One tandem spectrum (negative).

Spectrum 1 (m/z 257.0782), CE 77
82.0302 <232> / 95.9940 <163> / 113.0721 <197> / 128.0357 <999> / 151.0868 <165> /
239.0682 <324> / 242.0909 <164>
Fragment formulas: 239.0682 C10H11N2O5-, 128.0357 C5H6NO3-, 113.0721 C5H9N2O-, 82.0302 C4H4NO-. Composition C10H13N2O6-; not identified further. Likely class: Carboxylic acids and derivatives. Estimated probability 1.00. Observed at 707 s.

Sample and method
Sample origin: Escherichia coli
Acquired on: Thermo Orbitrap Exploris 240
Preparation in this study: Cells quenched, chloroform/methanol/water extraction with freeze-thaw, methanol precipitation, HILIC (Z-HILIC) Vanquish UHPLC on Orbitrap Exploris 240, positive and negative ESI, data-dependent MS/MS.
Strain: clinical isolate
Material: bacterial cell pellet
Dose: 4x MIC
Time: 4 h
Dataset: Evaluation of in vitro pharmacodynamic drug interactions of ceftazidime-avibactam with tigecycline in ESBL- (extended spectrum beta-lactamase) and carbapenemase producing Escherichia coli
